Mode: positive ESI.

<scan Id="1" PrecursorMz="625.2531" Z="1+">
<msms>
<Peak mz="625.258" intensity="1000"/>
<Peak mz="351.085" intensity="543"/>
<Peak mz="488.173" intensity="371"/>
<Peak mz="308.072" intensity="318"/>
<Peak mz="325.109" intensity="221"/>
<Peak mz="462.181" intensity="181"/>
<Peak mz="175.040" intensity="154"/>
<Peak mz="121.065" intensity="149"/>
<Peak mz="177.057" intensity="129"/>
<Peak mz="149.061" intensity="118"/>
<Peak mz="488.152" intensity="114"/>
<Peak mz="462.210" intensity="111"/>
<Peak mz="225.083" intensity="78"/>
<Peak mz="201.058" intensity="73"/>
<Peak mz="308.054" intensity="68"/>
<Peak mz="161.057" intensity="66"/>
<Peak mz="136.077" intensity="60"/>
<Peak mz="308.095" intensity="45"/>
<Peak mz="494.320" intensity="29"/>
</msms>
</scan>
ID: Peaks explained: 488.173 C28H26NO7+, 325.109 C19H17O5+, 308.054 C17H10NO5+, 175.040 C10H7O3+, 149.061 C9H9O2+, 121.065 C8H9O+. Likely formula C36H36N2O8 ([M+H]+, ion C36H37N2O8+). Retention time: 4.4 min.
Possible structures for C36H36N2O8 [M+H]+ (probability): Grossamide or its isomer, COc1cc(C2Oc3c(OC)cc(C=CC(=O)NCCc4ccc(O)cc4)cc3C2C(=O)NCCc2ccc(O)cc2)ccc1O: 6%; COc1cc(C=C(Oc2ccc(C=CC(=O)NCCc3ccc(O)cc3)cc2OC)C(=O)NCCc2ccc(O)cc2)ccc1O: 4%; COc1cc(C=C(C(=O)NCCc2ccc(O)cc2)C(=Cc2ccc(O)c(OC)c2)C(=O)NCCc2ccc(O)cc2)ccc1O: 4%; other: 86%

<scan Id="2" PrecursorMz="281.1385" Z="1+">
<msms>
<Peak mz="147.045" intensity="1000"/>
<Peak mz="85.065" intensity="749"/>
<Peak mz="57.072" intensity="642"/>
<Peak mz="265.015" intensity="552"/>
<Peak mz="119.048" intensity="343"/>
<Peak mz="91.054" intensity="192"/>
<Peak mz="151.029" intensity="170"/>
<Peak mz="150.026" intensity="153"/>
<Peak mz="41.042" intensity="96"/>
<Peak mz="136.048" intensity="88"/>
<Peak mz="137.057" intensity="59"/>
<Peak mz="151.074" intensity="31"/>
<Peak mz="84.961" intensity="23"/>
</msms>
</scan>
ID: Assigned ions: 147.045 C9H7O2+, 119.048 C8H7O+, 85.065 C5H9O+, 57.072 C4H9+. Likely formula C15H20O5 ([M+H]+, ion C15H21O5+). Retention time: 4.3 min.

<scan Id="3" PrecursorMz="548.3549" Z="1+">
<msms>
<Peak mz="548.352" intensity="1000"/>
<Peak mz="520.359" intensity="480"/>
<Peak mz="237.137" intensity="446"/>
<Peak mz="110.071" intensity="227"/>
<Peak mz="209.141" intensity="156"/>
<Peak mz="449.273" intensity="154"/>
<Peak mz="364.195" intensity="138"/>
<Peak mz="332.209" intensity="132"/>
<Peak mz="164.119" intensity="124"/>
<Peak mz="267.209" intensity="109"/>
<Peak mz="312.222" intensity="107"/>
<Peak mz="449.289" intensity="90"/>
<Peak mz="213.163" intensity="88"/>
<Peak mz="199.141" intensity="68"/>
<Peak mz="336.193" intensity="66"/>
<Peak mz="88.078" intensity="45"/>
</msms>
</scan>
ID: Peaks explained: 520.359 C26H46N7O4+, 449.273 C23H37N4O5+, 332.209 C17H26N5O2+, 209.141 C10H17N4O+, 164.119 C9H14N3+, 110.071 C5H8N3+. Likely formula C27H45N7O5 ([M+H]+, ion C27H46N7O5+). Likely class: Carboxylic acids and derivatives. Retention time: 4.4 min.

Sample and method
Source given for the study: unidentified soil organisms
Acquired on: TripleTOF 5600
Run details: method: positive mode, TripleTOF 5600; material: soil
Title: Nitrogen deposition soil samples
Tags: untargeted soil metabolomics
